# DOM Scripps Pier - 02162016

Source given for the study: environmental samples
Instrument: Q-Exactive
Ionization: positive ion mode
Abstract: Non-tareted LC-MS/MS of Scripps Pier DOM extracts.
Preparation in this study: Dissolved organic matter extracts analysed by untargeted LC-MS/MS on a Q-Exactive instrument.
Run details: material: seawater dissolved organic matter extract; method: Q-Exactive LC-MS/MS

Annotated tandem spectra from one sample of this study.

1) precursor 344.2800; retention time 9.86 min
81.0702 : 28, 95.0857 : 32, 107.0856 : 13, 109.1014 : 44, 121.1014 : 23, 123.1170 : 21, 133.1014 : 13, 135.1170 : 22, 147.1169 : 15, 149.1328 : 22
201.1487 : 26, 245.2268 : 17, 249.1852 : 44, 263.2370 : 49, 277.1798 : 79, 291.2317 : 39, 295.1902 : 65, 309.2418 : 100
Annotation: Peaks explained: 309.2418 C19H33O3+, 291.2317 C19H31O2+, 263.2370 C18H31O+, 249.1852 C16H25O2+, 109.1014 C8H13+, 95.0857 C7H11+. C19H38NO4+; most likely C19H34O4 as [M+NH4]+. No structure assigned. Estimated probability 0.95.

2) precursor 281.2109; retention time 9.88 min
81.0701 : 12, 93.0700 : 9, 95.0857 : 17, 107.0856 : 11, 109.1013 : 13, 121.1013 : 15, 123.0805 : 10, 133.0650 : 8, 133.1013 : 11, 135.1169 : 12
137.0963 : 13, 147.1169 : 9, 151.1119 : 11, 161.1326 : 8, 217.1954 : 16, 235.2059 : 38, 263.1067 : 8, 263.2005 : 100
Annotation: Assigned ions: 263.2005 C17H27O2+, 235.2059 C16H27O+, 95.0857 C7H11+. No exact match. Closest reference: FA 18:2;O ([M+H]+ 297.2424), shifted by -16.0313 (-CH4). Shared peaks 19, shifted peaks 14. Likely C17H28O3, observed as [M+H]+. The link is tentative.

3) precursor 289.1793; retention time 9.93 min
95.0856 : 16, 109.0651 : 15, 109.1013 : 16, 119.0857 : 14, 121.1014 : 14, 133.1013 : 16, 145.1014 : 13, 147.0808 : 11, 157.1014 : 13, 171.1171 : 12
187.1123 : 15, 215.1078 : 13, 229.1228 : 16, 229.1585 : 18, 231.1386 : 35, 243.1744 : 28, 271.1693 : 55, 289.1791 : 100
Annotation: Assigned ions: 271.1693 C18H23O2+, 231.1386 C15H19O2+. Composition C18H25O3+; not identified further. Estimated probability 0.95.

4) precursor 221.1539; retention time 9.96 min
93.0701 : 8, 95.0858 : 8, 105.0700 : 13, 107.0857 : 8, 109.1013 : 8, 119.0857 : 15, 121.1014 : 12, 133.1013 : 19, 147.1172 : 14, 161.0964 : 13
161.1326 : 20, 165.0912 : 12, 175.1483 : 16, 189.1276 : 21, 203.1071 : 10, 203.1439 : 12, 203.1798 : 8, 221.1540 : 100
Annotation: Peaks explained: 189.1276 C13H17O+, 175.1483 C13H19+, 161.1326 C12H17+, 133.1013 C10H13+. Composition C14H21O2+; not identified further. Estimated probability 1.00.

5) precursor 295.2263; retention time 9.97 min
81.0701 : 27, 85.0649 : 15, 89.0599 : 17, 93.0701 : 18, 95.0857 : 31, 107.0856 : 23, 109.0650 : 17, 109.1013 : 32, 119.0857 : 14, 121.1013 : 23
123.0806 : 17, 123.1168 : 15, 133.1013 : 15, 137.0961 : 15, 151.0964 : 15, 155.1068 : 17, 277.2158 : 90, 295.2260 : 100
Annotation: Composition C18H31O3+; not identified further. Estimated probability 1.00.

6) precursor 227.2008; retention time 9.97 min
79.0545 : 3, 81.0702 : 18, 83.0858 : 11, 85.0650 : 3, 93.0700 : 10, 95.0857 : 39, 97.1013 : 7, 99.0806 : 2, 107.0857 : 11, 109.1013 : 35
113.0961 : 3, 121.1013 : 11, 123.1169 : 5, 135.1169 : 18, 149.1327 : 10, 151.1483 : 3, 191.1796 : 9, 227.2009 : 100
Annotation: C14H27O2+; most likely C14H26O2 as [M+H]+. No structure assigned. Estimated probability 0.90.
Chance of each structure for C14H26O2 [M+H]+: 14-hydroxytetradec-9-en-2-one, CC(=O)CCCCCCC=CCCCCO (26%); not listed (74%)

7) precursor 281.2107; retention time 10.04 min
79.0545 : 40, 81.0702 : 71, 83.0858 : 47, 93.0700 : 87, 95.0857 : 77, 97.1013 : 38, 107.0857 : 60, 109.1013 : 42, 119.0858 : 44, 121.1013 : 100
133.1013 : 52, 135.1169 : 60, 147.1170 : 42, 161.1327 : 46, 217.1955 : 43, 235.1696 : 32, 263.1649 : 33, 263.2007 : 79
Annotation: Composition C17H29O3+; not identified further. Estimated probability 1.00.

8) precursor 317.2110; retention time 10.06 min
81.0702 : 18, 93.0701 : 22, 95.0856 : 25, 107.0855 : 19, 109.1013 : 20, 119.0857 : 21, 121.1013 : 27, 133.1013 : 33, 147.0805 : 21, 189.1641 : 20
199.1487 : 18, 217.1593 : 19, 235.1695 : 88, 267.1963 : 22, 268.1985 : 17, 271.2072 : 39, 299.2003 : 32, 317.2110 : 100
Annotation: Assigned ions: 299.2003 C20H27O2+, 235.1695 C15H23O2+, 133.1013 C10H13+. Composition C20H29O3+; not identified further. Estimated probability 1.00.
